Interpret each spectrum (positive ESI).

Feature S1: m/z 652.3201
TOP [> 50 %]: 155.070 [C8H11O3+]
HIGH [15–50 %]: 173.081 [C8H13O4+]
MID [4–15 %]: 156.074; 241.107 [C12H17O5+]; 259.118 [C12H19O6+]
LOW [≤ 4 %]: 101.059; 119.070; 187.097; 205.107; 291.143; 345.154
-> Ion C29H50NO15+, likely [M+NH4]+ of C29H46O15; structure open. Retention time: 19.6 min.
Possible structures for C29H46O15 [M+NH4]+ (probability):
  COC(=O)CC(C)OC(=O)CC(C)OC(=O)CC(C)OC(=O)CC(C)OC(=O)CC(C)OC(=O)CC(C)OC(=O)CC(C)O (in silico) (0.15)
  none of these (0.85)

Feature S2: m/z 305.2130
TOP [> 50 %]: 137.060 [C8H9O2+]
MID [4–15 %]: 91.054 [C7H7+]; 95.085 [C7H11+]; 105.069; 107.084; 109.064 [C7H9O+]; 109.101 [C8H13+]; 111.044 [C6H7O2+]; 119.084; 121.101 [C9H13+]; 125.060 [C7H9O2+]; 133.101 [C10H13+]; 138.064; 147.116 [C11H15+]; 161.132 [C12H17+]; 175.112 [C12H15O+]; 212.236; 259.207 [C18H27O+]; 285.243
LOW [≤ 4 %]: 93.070; 97.101; 135.116; 145.100; 149.094; 149.133; 161.094; 165.091; 171.118
-> Composition C19H29O3+; not identified further. Retention time: 23.1 min.

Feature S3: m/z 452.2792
TOP [> 50 %]: 311.258 [C19H35O3+]
HIGH [15–50 %]: 104.106; 312.260
MID [4–15 %]: 155.010 [C3H8O5P+]; 226.180 [C13H24NO2+]; 280.262 [C18H34NO+]; 299.256; 350.269 [C21H36NO3+]; 368.279 [C21H38NO4+]
-> LPE 16:1, C21H42NO7P, [M+H]+; lysophosphatidylethanolamine by its class-specific fragments. Retention time: 24.0 min.

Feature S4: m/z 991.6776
TOP [> 50 %]: 104.107 [C5H14NO+]; 184.074 [C5H15NO4P+]
MID [4–15 %]: 185.077; 478.329; 496.340
LOW [≤ 4 %]: 105.110; 124.999; 258.110; 313.274; 497.342
-> Composition C48H101N2O14P2+; not identified further. Retention time: 24.7 min.

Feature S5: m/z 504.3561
TOP [> 50 %]: 402.248 [C20H36NO7+]
HIGH [15–50 %]: 403.251
MID [4–15 %]: 486.344 [C26H48NO7+]; 504.355 [C26H50NO8+ precursor]
LOW [≤ 4 %]: 104.106; 160.096; 184.073; 290.161; 404.255; 470.346; 487.345
-> Level 4: C26H49NO8 | [M+H]+. Retention time: 19.0 min.

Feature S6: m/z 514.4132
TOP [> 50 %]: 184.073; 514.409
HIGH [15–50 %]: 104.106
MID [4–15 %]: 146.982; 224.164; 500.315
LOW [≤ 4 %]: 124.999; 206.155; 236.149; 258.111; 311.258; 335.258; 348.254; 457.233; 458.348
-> Unassigned. Retention time: 23.6 min.

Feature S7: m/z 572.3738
TOP [> 50 %]: 104.106 [C5H14NO+]; 184.074 [C5H15NO4P+]
HIGH [15–50 %]: 133.086; 239.237 [C16H31O+]; 313.274 [C19H37O3+]; 572.372 [C30H55NO7P+ precursor]
MID [4–15 %]: 89.059; 177.113; 185.077; 511.279; 554.362 [C30H53NO6P+]
LOW [≤ 4 %]: 95.085; 102.128; 105.110; 109.100; 117.091; 124.999; 127.149; 134.089; 144.101; 183.211; 257.249; 258.109; 271.264; 314.277; 331.288; 512.283
-> [M+H]+ of LPC 22:4, C30H54NO7P (rule-based lipid annotation). Double-bond position and branching are not determined. Retention time: 25.2 min.

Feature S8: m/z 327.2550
TOP [> 50 %]: 95.085 [C7H11+]; 121.101 [C9H13+]; 135.117 [C10H15+]; 149.133 [C11H17+]; 215.180 [C16H23+]; 233.190 [C16H25O+]
HIGH [15–50 %]: 91.054 [C7H7+]; 93.070 [C7H9+]; 107.085 [C8H11+]; 109.101 [C8H13+]; 117.069 [C9H9+]; 119.086 [C9H11+]; 123.117 [C9H15+]; 131.085 [C10H11+]; 133.101 [C10H13+]; 135.081 [C9H11O+]; 137.132 [C10H17+]; 145.102 [C11H13+]; 147.118 [C11H15+]; 149.096 [C10H13O+]; 159.117 [C12H15+]; 173.132 [C13H17+]; 191.180 [C14H23+]; 216.182; 219.211 [C16H27+]; 234.194; 237.221 [C16H29O+]; 311.259
-> Ion formula probably C19H35O4+. Retention time: 23.5 min.
Possible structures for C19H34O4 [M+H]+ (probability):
  CC1CCC2C(C)(CO)C(O)CCC2(C)C12CCC(C)(CO)O2 (0.21)
  none of these (0.79)

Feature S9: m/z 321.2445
TOP [> 50 %]: 303.232 [C20H31O2+]
HIGH [15–50 %]: 231.174 [C16H23O+]; 275.237 [C19H31O+]; 304.234
MID [4–15 %]: 91.054 [C7H7+]; 95.086 [C7H11+]; 105.069 [C8H9+]; 107.085 [C8H11+]; 109.065 [C7H9O+]; 109.101 [C8H13+]; 119.085 [C9H11+]; 121.101 [C9H13+]; 131.084; 133.101 [C10H13+]; 135.080 [C9H11O+]; 135.117 [C10H15+]; 147.080 [C10H11O+]; 147.117 [C11H15+]; 149.097 [C10H13O+]; 171.116; 177.127 [C12H17O+]; 179.143 [C12H19O+]; 187.148 [C14H19+]; 189.163 [C14H21+]; 191.142 [C13H19O+]; 203.178; 213.163; 285.220 [C20H29O+]
-> Ion C20H33O3+, likely [M+H]+ of C20H32O3; structure open. Retention time: 20.7 min.

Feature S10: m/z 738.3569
TOP [> 50 %]: 155.070 [C8H11O3+]
HIGH [15–50 %]: 241.107 [C12H17O5+]
MID [4–15 %]: 156.074; 173.081 [C8H13O4+]; 259.117 [C12H19O6+]
LOW [≤ 4 %]: 187.096; 205.107; 345.153
-> Ion C33H56NO17+, likely [M+NH4]+ of C33H52O17; structure open. Retention time: 20.3 min.
Possible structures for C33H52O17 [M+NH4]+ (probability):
  COC(=O)CC(C)OC(=O)CC(C)OC(=O)CC(C)OC(=O)CC(C)OC(=O)CC(C)OC(=O)CC(C)OC(=O)CC(C)OC(=O)CC(C)O (in silico) (0.19)
  none of these (0.81)

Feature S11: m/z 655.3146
TOP [> 50 %]: 566.288 [C29H37FN7O4+]; 567.291; 655.308 [C30H40FN10O6+ precursor]
HIGH [15–50 %]: 184.073; 412.268; 568.299; 579.260 [C27H32FN10O4+]; 595.291 [C28H36FN10O4+]; 596.293; 621.274; 623.285 [C29H36FN10O5+]; 624.290; 653.298
MID [4–15 %]: 104.106; 109.102 [C8H13+]; 149.098 [C7H14FO2+]; 413.272; 563.265; 565.280; 570.361; 577.248; 593.276 [C28H34FN10O4+]; 594.282; 613.309; 622.275 [C29H35FN10O5+•]; 637.265; 637.303 [C30H38FN10O5+]; 639.279 [C29H36FN10O6+]
-> Formula C30H39FN10O6 ([M+H]+), rings plus double bonds: 16. No structure assigned. Retention time: 24.6 min.

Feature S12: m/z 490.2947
TOP [> 50 %]: 104.107 [C5H14NO+]; 184.074 [C5H15NO4P+]
MID [4–15 %]: 185.077; 236.148; 403.245; 472.282 [C24H43NO6P+]; 488.385; 490.293 [C24H45NO7P+ precursor]
LOW [≤ 4 %]: 105.110; 124.999; 258.111; 404.249
-> lysophosphatidylcholine; LPC 16:3; C24H44NO7P; [M+H]+. The chain is known only by its carbons and double bonds. Retention time: 22.4 min.

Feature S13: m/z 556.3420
TOP [> 50 %]: 104.107 [C5H14NO+]; 184.074 [C5H15NO4P+]
MID [4–15 %]: 185.077; 498.378; 554.443; 556.340 [C29H51NO7P+ precursor]
LOW [≤ 4 %]: 105.110; 125.000; 258.110; 538.328
-> LPC 21:5, C29H50NO7P, [M+H]+; lysophosphatidylcholine by its class-specific fragments. Double-bond position and branching are not determined. Retention time: 24.2 min.

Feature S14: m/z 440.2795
TOP [> 50 %]: 104.107 [C5H14NO+]; 184.073 [C5H15NO4P+]; 236.149
HIGH [15–50 %]: 424.305; 440.277 [C20H43NO7P+ precursor]
MID [4–15 %]: 185.076; 257.211 [C15H29O3+]; 395.364; 422.265 [C20H41NO6P+]
LOW [≤ 4 %]: 105.110; 124.998; 144.102; 237.151; 258.110; 396.368; 425.309
-> Lipid: LPC 12:0 (C20H42NO7P, [M+H]+). Branching and the place of the chain on the backbone are not determined. Retention time: 21.9 min.

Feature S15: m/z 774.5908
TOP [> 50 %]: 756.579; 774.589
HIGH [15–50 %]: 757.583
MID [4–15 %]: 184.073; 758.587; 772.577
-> Unknown. Retention time: 25.3 min.

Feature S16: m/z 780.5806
TOP [> 50 %]: 780.577 [C48H78NO7+ precursor]
MID [4–15 %]: 746.522; 747.523; 778.547
LOW [≤ 4 %]: 144.103; 184.074; 236.149 [C10H22NO5+]; 307.226 [C19H31O3+]; 307.264 [C20H35O2+]; 474.383; 484.289; 485.286; 498.376 [C28H52NO6+]; 499.378 [C32H51O4+]; 516.314; 748.524
-> [M+H]+ of DGTS 38:8, C48H77NO7 (rule-based lipid annotation). Retention time: 25.7 min.

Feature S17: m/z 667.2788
TOP [> 50 %]: 580.268
HIGH [15–50 %]: 581.271; 607.256 [C35H35N4O6+]; 635.250 [C36H35N4O7+]; 667.277 [C37H39N4O8+ precursor]
MID [4–15 %]: 575.228 [C34H31N4O5+]; 576.237; 579.261 [C34H35N4O5+]; 582.274; 608.258; 636.255; 649.267 [C37H37N4O7+]
LOW [≤ 4 %]: 236.149; 493.223; 521.254; 565.245; 609.264; 639.279; 650.268
-> Ion C37H39N4O8+, likely [M+H]+ of C37H38N4O8; structure open. Retention time: 26.4 min.

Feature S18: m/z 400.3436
TOP [> 50 %]: 109.101 [C8H13+]
MID [4–15 %]: 110.104; 119.085 [C9H11+]; 127.111 [C8H15O+]; 135.080 [C9H11O+]; 147.080 [C10H11O+]; 159.081 [C11H11O+]; 173.096 [C12H13O+]; 173.131; 201.126; 211.112; 229.122; 400.341 [C23H46NO4+ precursor]
LOW [≤ 4 %]: 95.048; 105.068; 121.064; 131.086; 137.095; 145.101; 157.102; 179.107; 183.116; 186.102; 202.131; 277.177
-> Composition C23H46NO4+; not identified further. Retention time: 21.4 min.

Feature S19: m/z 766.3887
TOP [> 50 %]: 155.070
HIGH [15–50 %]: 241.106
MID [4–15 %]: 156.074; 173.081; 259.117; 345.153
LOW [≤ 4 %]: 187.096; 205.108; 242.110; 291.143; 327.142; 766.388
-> No confident match or formula. Retention time: 20.3 min.

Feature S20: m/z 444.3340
TOP [> 50 %]: 444.332 [C24H46NO6+ precursor]
MID [4–15 %]: 236.149 [C10H22NO5+]
LOW [≤ 4 %]: 93.070 [C7H9+]; 95.085 [C7H11+]; 109.101 [C8H13+]; 121.101 [C9H13+]; 135.117 [C10H15+]; 144.101 [C7H14NO2+]; 306.208
-> Lipid: LDGTS 14:1 (C24H45NO6, [M+H]+). Retention time: 20.3 min.

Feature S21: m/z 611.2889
TOP [> 50 %]: 611.287 [C35H39N4O6+ precursor]
HIGH [15–50 %]: 567.297 [C34H39N4O4+]
MID [4–15 %]: 538.257 [C34H36NO5+]; 568.300
LOW [≤ 4 %]: 465.228 [C29H29N4O2+]; 494.268; 537.249 [C32H33N4O4+]; 539.261; 551.265 [C33H35N4O4+]; 552.268; 565.281 [C34H37N4O4+]; 566.284; 569.302; 579.259
-> Ion C35H39N4O6+, likely [M+H]+ of C35H38N4O6; structure open. Likely class: Tetrapyrroles and derivatives. Retention time: 23.8 min.

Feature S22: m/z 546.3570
TOP [> 50 %]: 104.107 [C5H14NO+]; 184.074 [C5H15NO4P+]; 269.036
HIGH [15–50 %]: 111.044 [C6H7O2+]; 546.356 [C28H53NO7P+ precursor]
MID [4–15 %]: 185.077; 195.000; 251.026; 270.039; 528.346 [C28H51NO6P+]
LOW [≤ 4 %]: 105.110; 125.000; 258.110; 474.377
-> lysophosphatidylcholine; LPC 20:3; C28H52NO7P; [M+H]+. Retention time: 24.8 min.

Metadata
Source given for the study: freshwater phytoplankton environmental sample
MS platform: impact
Study design: Phytoplankton and cyanopeptide profiles were studied in three hypertrophic fishponds sampled monthly from April to September. Plankton-net biomass extracts were analysed by LC-MS/MS and GNPS molecular networking.
Method: C18 reversed-phase, ESI positive, Bruker Impact HD QTOF
Setting: eutrophic fishpond
Extract: 75% methanol in water
Material: plankton net biomass from pond surface water
Study: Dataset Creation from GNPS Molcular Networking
